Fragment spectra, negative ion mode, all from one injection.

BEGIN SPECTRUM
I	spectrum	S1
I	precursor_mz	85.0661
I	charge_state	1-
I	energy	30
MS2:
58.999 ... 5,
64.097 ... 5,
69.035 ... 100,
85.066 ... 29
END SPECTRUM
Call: Ion C5H9O-, likely [M-H]- of C5H10O; structure open. tR 374 s.
Annotated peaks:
69.035 C4H5O- loss of CH4
85.066 precursor
Ranked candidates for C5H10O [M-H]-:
PRENOL, CC(C)=CCO 11%
1-Penten-3-ol, C=CC(O)CC 3%
not listed 86%

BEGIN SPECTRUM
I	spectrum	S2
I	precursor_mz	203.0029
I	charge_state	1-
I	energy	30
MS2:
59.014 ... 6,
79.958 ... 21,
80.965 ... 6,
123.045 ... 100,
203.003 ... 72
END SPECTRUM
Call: Ion C7H7O5S-, likely [M-H]- of C7H8O5S; structure open. Likely class: Organic sulfuric acids and derivatives. tR 362 s.
Annotated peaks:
59.014 C2H3O2-
80.965 HO3S-
123.045 C7H7O2- loss of SO3
203.003 precursor

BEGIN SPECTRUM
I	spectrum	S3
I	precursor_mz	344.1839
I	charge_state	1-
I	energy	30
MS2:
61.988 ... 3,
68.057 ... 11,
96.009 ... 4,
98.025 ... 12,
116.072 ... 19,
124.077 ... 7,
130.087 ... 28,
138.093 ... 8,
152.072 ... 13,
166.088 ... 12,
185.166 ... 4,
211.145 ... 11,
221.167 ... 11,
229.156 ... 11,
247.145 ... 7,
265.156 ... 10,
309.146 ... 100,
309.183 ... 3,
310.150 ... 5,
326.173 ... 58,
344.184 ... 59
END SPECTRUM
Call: Ion C15H26N3O6-, likely [M-H]- of C15H27N3O6; structure open. Likely class: Polypeptides. tR 344 s.
Annotated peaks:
98.025 C4H4NO2-
116.072 C5H10NO2-
124.077 C7H10NO-
130.087 C6H12NO2-
138.093 C8H12NO-
152.072 C8H10NO2-
166.088 C9H12NO2-
185.166 C10H21N2O-
211.145 C11H19N2O2-
229.156 C11H21N2O3-
247.145 C14H19N2O2- loss of CH7NO4
265.156 C14H21N2O3- loss of CH5NO3
309.146 C15H21N2O5- loss of H2O + NH3
326.173 C15H24N3O5- loss of H2O
344.184 precursor
Ranked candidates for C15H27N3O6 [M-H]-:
Asp-Leu-Val, CC(C)CC(NC(=O)C(N)CC(=O)O)C(=O)NC(C(=O)O)C(C)C 8%
Asp-Val-Ile, CCC(C)C(NC(=O)C(NC(=O)C(N)CC(=O)O)C(C)C)C(=O)O 7%
Asp-Val-Leu, CC(C)CC(NC(=O)C(NC(=O)C(N)CC(=O)O)C(C)C)C(=O)O 6%
Asp-Ile-Val, CCC(C)C(NC(=O)C(N)CC(=O)O)C(=O)NC(C(=O)O)C(C)C 4%
not listed 75%

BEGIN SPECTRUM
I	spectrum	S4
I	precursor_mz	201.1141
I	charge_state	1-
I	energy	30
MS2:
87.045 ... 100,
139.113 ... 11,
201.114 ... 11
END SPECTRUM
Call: Ion C10H17O4-, likely [M-H]- of C10H18O4; structure open. tR 343 s.
Annotated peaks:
87.045 C4H7O2-
139.113 C9H15O- loss of CH2O3
201.114 precursor

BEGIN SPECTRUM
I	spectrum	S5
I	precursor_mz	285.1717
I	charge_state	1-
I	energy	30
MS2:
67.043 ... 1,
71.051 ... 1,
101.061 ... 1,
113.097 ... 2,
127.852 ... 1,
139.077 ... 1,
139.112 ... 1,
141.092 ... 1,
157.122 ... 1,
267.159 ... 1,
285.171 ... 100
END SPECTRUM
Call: Ion C15H25O5-, likely [M-H]- of C15H26O5; structure open. tR 352 s.
Annotated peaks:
71.051 C4H7O-
101.061 C5H9O2-
113.097 C7H13O-
139.077 C8H11O2-
139.112 C9H15O-
141.092 C8H13O2-
267.159 C15H23O4- loss of H2O
285.171 precursor

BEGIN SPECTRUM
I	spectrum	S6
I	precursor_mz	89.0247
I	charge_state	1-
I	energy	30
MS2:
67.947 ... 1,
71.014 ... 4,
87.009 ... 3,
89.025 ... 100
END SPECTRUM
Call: Ion C3H5O3-, likely [M-H]- of C3H6O3; structure open. tR 352 s.
Annotated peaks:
71.014 C3H3O2- loss of H2O
89.025 precursor
Ranked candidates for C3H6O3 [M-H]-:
Lactic acid, CC(O)C(=O)O 30%
Dihydroxyacetone, O=C(CO)CO 19%
not listed 51%

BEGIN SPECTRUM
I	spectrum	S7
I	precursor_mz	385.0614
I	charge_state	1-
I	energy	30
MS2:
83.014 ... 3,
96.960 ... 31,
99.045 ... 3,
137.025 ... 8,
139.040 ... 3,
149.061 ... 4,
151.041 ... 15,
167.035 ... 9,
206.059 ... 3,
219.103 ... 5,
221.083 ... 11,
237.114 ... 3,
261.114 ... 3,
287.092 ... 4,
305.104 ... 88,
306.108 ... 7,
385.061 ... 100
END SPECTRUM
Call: Ion C16H17O9S-, likely [M-H]- of C16H18O9S; structure open. tR 347 s.
Annotated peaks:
96.960 HO4S-
137.025 C7H5O3-
149.061 C9H9O2-
151.041 C8H7O3-
167.035 C8H7O4-
219.103 C13H15O3-
221.083 C12H13O4-
287.092 C16H15O5- loss of H2O4S
305.104 C16H17O6- loss of SO3
385.061 precursor

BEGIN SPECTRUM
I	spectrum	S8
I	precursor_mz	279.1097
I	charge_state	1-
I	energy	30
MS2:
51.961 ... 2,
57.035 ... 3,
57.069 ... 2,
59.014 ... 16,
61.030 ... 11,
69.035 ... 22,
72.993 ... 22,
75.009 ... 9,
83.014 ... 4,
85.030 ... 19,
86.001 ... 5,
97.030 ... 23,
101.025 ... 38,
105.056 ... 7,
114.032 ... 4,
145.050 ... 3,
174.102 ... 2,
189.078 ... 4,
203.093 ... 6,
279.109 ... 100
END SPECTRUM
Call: Ion formula C11H19O8-; adduct and structure open. tR 349 s.
Annotated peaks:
57.035 C3H5O-
59.014 C2H3O2-
61.030 C2H5O2-
69.035 C4H5O-
72.993 C2HO3-
75.009 C2H3O3-
83.014 C4H3O2-
85.030 C4H5O2-
97.030 C5H5O2-
101.025 C4H5O3-
105.056 C4H9O3-
145.050 C6H9O4-
189.078 C8H13O5- loss of C3H6O3
203.093 C9H15O5- loss of C2H4O3
279.109 precursor

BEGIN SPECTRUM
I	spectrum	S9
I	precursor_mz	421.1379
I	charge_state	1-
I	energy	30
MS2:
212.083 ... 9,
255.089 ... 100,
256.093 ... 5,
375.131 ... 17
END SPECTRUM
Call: Ion formula C18H21N4O8-; adduct and structure open. tR 354 s.
Annotated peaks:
212.083 C12H10N3O-
255.089 C13H11N4O2-
375.131 C17H19N4O6- loss of CH2O2

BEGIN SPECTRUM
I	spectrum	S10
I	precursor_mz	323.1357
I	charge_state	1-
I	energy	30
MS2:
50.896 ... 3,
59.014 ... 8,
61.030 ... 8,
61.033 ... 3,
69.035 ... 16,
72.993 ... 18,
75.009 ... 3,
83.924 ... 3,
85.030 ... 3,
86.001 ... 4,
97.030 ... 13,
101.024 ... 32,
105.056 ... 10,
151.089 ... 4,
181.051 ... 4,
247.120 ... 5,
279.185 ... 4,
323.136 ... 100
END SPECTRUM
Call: Ion C13H23O9-, likely [M-H]- of C13H24O9; structure open. tR 375 s.
Annotated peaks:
59.014 C2H3O2-
61.030 C2H5O2-
69.035 C4H5O-
72.993 C2HO3-
75.009 C2H3O3-
85.030 C4H5O2-
97.030 C5H5O2-
101.024 C4H5O3-
105.056 C4H9O3-
247.120 C11H19O6- loss of C2H4O3
323.136 precursor
Ranked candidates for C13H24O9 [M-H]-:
COC(=O)COCCOCCOCCOCCOCC(=O)O 41%
not listed 59%

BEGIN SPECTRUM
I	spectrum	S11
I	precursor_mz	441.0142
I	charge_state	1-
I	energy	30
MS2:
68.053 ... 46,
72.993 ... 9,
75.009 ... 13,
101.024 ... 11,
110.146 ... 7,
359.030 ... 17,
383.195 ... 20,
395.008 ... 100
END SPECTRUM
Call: Ion formula C13H20Cl3O10-; adduct and structure open. tR 365 s.
Annotated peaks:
72.993 C2HO3-
75.009 C2H3O3-
101.024 C4H5O3-
359.030 C12H17Cl2O8- loss of CH3ClO2
395.008 C12H18Cl3O8- loss of CH2O2

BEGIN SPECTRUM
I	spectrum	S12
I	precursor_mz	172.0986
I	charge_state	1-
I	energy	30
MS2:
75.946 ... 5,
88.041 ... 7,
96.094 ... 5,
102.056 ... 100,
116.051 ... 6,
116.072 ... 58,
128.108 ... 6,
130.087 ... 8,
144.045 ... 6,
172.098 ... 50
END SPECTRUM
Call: Ion C8H14NO3-, likely [M-H]- of C8H15NO3; structure open. Likely class: Carboxylic acids and derivatives. tR 354 s.
Annotated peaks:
88.041 C3H6NO2- loss of C5H8O
102.056 C4H8NO2- loss of C4H6O
116.072 C5H10NO2- loss of C3H4O
128.108 C7H14NO- loss of CO2
130.087 C6H12NO2- loss of C2H2O
172.098 precursor
Ranked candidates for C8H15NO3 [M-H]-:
3-methyl-2-(propanoylamino)butanoic acid, CCC(=O)NC(C(=O)O)C(C)C 32%
not listed 68%

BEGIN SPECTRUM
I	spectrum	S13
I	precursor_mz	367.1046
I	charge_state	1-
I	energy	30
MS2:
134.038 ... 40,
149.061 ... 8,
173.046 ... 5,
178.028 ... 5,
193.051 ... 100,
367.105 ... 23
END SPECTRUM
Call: Neutral formula C17H20O9 ([M-H]-); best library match 3-O-Feruloylquinic acid, SMILES COc1cc(C=CC(=O)OC2CC(O)(C(=O)O)CC(O)C2O)ccc1O. Regioisomers cannot be ruled out by MS2. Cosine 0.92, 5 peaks. tR 347 s.
Annotated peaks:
134.038 C8H6O2-•
149.061 C9H9O2-
173.046 C7H9O5-
193.051 C10H9O4-
367.105 precursor

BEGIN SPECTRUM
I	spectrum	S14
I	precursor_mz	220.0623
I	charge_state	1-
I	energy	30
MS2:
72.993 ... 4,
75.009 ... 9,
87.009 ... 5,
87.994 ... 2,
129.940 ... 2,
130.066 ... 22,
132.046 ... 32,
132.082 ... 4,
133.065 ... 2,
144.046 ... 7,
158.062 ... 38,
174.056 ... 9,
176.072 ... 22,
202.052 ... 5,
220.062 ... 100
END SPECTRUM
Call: Ion formula C11H10NO4-; adduct and structure open. Likely class: Indoles and derivatives. tR 346 s.
Annotated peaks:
72.993 C2HO3-
75.009 C2H3O3-
87.009 C3H3O3-
130.066 C9H8N- loss of C2H2O4
132.046 C8H6NO- loss of C3H4O3
132.082 C9H10N- loss of C2O4
133.065 C9H9O- loss of C2HNO3
144.046 C9H6NO- loss of C2H4O3
158.062 C10H8NO- loss of CH2O3
174.056 C10H8NO2- loss of CH2O2
176.072 C10H10NO2- loss of CO2
202.052 C11H8NO3- loss of H2O
220.062 precursor

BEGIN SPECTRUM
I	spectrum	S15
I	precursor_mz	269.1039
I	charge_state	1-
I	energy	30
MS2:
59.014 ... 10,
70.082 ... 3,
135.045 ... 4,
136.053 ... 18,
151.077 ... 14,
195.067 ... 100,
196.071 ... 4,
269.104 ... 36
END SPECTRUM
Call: Ion formula C13H17O6-; adduct and structure open. tR 369 s.
Annotated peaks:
59.014 C2H3O2-
135.045 C8H7O2-
136.053 C8H8O2-•
151.077 C9H11O2-
195.067 C10H11O4- loss of C3H6O2
269.104 precursor

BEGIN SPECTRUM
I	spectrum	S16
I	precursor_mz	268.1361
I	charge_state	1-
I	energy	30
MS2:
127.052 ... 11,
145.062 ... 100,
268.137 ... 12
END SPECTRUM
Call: No annotation. tR 340 s.

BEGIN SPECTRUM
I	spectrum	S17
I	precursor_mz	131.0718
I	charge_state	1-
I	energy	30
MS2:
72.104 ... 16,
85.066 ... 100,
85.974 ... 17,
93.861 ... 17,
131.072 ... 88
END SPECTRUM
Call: Ion formula C6H11O3-; adduct and structure open. tR 367 s.
Annotated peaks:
85.066 C5H9O- loss of CH2O2
131.072 precursor

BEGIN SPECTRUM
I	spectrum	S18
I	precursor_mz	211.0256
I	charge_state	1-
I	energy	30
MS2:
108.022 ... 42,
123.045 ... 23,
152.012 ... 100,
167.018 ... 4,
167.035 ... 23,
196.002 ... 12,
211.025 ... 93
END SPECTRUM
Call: Ion formula C9H7O6-; adduct and structure open. Likely class: Benzene and substituted derivatives. tR 340 s.
Annotated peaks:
108.022 C6H4O2-•
123.045 C7H7O2- loss of C2O4
152.012 C7H4O4-•
167.035 C8H7O4- loss of CO2
211.025 precursor

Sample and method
MS platform: Thermo Scientific Q Exactive Plus
Repository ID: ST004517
